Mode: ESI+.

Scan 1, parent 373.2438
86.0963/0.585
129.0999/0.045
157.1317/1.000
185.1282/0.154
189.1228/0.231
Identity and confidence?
Likely formula C17H32N4O5 ([M+H]+, ion C17H33N4O5+). Likely class: Polypeptides. RT 3.2 min.
Annotated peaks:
  86.0963 C5H12N+
  157.1317 C8H17N2O+
  189.1228 C8H17N2O3+

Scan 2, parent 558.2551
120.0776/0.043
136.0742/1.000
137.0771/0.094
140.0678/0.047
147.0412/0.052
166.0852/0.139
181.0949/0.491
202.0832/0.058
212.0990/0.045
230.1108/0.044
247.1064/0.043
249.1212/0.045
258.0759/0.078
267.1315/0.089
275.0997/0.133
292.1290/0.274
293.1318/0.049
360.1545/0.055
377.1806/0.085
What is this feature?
Likely formula C27H35N5O8 ([M+H]+, ion C27H36N5O8+). RT 3.4 min.
Candidates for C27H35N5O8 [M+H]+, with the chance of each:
  CC(O)C(NC(=O)C(CCC(N)=O)NC(=O)C(N)Cc1ccc(O)cc1)C(=O)NC(Cc1ccccc1)C(=O)O (in silico) 0.21
  other 0.79
Annotated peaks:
  136.0742 C8H10NO+
  166.0852 C9H12NO2+
  181.0949 C9H13N2O2+
  230.1108 C9H16N3O4+
  247.1064 C13H15N2O3+
  249.1212 C13H17N2O3+
  258.0759 C15H8N5+
  267.1315 C13H19N2O4+
  275.0997 C14H15N2O4+

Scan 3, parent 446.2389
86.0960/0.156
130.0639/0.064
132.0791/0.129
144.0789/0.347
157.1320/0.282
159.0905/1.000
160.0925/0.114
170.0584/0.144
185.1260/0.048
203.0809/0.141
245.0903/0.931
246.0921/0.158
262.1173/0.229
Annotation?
Likely formula C22H31N5O5 ([M+H]+, ion C22H32N5O5+). RT 3.7 min.
Candidates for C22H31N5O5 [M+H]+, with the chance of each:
  CC(C)CC(NC(=O)C(C)N)C(=O)NC(Cc1c[nH]c2ccccc12)C(=O)NCC(=O)O (in silico) 0.07
  CCC(C)C(NC(=O)C(C)N)C(=O)NC(Cc1c[nH]c2ccccc12)C(=O)NCC(=O)O (in silico) 0.03
  other 0.90
Annotated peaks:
  86.0960 C5H12N+
  130.0639 C9H8N+
  132.0791 C9H10N+
  144.0789 C10H10N+
  157.1320 C8H17N2O+
  159.0905 C10H11N2+
  170.0584 C11H8NO+
  185.1260 C9H17N2O2+
  203.0809 C11H11N2O2+
  245.0903 C13H13N2O3+
  262.1173 C13H16N3O3+

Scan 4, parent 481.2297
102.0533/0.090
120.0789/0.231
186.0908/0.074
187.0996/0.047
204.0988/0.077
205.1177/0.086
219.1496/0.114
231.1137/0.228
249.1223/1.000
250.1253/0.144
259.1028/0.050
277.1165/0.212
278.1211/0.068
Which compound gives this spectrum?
Likely formula C22H32N4O8 ([M+H]+, ion C22H33N4O8+). RT 2.6 min.
Candidates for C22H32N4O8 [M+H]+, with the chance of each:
  CC(C)C(NC(=O)C(Cc1ccccc1)NC(=O)C(N)CCC(=O)O)C(=O)NC(CO)C(=O)O (in silico) 0.17
  other 0.83
Annotated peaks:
  102.0533 C4H8NO2+
  120.0789 C8H10N+
  186.0908 C12H12NO+
  205.1177 C8H17N2O4+
  231.1137 C18H15+
  249.1223 C13H17N2O3+
  277.1165 C14H17N2O4+

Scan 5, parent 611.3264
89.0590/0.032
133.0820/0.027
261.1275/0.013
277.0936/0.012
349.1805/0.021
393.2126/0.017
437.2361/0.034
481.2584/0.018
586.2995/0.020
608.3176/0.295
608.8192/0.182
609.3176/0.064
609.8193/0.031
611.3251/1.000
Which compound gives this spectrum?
Unknown. RT 4.3 min.

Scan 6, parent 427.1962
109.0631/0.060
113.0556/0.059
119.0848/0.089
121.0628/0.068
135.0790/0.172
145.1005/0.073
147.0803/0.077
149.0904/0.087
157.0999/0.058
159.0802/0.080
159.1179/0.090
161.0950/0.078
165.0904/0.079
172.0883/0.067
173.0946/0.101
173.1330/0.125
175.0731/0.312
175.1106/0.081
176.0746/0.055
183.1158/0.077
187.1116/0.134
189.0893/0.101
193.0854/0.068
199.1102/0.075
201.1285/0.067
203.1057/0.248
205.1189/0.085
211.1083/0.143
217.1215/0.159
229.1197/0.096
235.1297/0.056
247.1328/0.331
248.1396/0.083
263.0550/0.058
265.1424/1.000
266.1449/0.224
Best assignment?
Likely formula C21H30O9 ([M+H]+, ion C21H31O9+). RT 2.1 min.
Annotated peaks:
  109.0631 C7H9O+
  119.0848 C9H11+
  121.0628 C8H9O+
  135.0790 C9H11O+
  145.1005 C11H13+
  147.0803 C10H11O+
  157.0999 C12H13+
  161.0950 C11H13O+
  165.0904 C10H13O2+
  173.0946 C12H13O+
  175.0731 C11H11O2+
  175.1106 C12H15O+
  183.1158 C14H15+
  189.0893 C12H13O2+
  193.0854 C11H13O3+
  199.1102 C14H15O+
  203.1057 C13H15O2+
  217.1215 C14H17O2+
  229.1197 C15H17O2+
  235.1297 C14H19O3+
  265.1424 C15H21O4+

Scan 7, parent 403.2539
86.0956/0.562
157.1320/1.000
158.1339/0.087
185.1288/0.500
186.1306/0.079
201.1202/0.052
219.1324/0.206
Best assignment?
Likely formula C18H34N4O6 ([M+H]+, ion C18H35N4O6+). RT 3.1 min.
Annotated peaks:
  86.0956 C5H12N+
  157.1320 C8H17N2O+
  219.1324 C9H19N2O4+

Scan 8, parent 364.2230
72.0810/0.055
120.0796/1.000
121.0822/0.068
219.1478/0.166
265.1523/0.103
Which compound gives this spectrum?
Likely formula C19H29N3O4 ([M+H]+, ion C19H30N3O4+). RT 3.5 min.
Candidates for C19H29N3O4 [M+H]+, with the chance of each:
  Phe-Val-Val, CC(C)C(NC(=O)C(NC(=O)C(N)Cc1ccccc1)C(C)C)C(=O)O 0.14
  Val-Phe-Val, CC(C)C(N)C(=O)NC(Cc1ccccc1)C(=O)NC(C(=O)O)C(C)C 0.05
  other 0.81
Annotated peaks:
  72.0810 C4H10N+
  120.0796 C8H10N+
  219.1478 C13H19N2O+
  265.1523 C14H21N2O3+

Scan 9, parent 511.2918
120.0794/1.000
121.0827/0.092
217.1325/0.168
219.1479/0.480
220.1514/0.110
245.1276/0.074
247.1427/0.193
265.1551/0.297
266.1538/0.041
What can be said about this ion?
Ion formula C28H39N4O5+; adduct and structure open. Likely class: Polypeptides. RT 4.4 min.
Annotated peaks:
  120.0794 C8H10N+
  217.1325 C13H17N2O+
  219.1479 C13H19N2O+
  245.1276 C14H17N2O2+
  247.1427 C14H19N2O2+

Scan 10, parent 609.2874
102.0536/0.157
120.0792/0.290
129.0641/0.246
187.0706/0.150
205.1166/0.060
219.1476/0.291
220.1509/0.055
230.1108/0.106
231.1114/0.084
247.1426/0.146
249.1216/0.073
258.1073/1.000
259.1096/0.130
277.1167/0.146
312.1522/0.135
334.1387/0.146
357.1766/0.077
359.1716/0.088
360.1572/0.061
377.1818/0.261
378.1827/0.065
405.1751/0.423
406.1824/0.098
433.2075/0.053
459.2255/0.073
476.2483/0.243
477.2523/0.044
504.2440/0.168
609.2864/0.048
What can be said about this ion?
Likely formula C27H40N6O10 ([M+H]+, ion C27H41N6O10+). RT 3.1 min.
Candidates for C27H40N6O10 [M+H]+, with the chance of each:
  CC(N)C(=O)NCC(=O)NC(CCC(=O)O)C(=O)NC(Cc1ccccc1)C(=O)NC(C(=O)NC(CO)C(=O)O)C(C)C (in silico) 0.11
  other 0.89
Annotated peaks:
  102.0536 C4H8NO2+
  120.0792 C8H10N+
  129.0641 C5H9N2O2+
  219.1476 C13H19N2O+
  230.1108 C9H16N3O4+
  231.1114 C13H15N2O2+
  247.1426 C14H19N2O2+
  249.1216 C13H17N2O3+
  258.1073 C10H16N3O5+
  312.1522 C14H22N3O5+
  357.1766 C20H25N2O4+
  360.1572 C11H26N3O10+
  377.1818 C20H27NO6+•
  406.1824 C21H28NO7+
  504.2440 C24H34N5O7+
  609.2864 C27H41N6O10+ (precursor)

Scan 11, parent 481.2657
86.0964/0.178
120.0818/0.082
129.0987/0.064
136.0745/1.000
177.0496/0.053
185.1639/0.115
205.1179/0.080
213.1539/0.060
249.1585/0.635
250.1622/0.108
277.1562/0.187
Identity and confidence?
Likely formula C23H36N4O7 ([M+H]+, ion C23H37N4O7+). RT 3.1 min.
Annotated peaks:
  86.0964 C5H12N+
  136.0745 C8H10NO+
  177.0496 C5H9N2O5+
  185.1639 C10H21N2O+
  205.1179 C8H17N2O4+
  249.1585 C14H21N2O2+
  277.1562 C20H21O+

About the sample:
Source given for the study: food metagenome
MS platform: maXis
Study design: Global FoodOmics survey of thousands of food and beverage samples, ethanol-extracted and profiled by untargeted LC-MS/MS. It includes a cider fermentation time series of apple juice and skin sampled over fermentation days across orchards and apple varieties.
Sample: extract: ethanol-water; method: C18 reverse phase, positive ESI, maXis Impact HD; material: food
Study: GFOP - Food - Plate1-26;28
Tags: Food, Global FoodOmics, GFOP, Beverage
Accession: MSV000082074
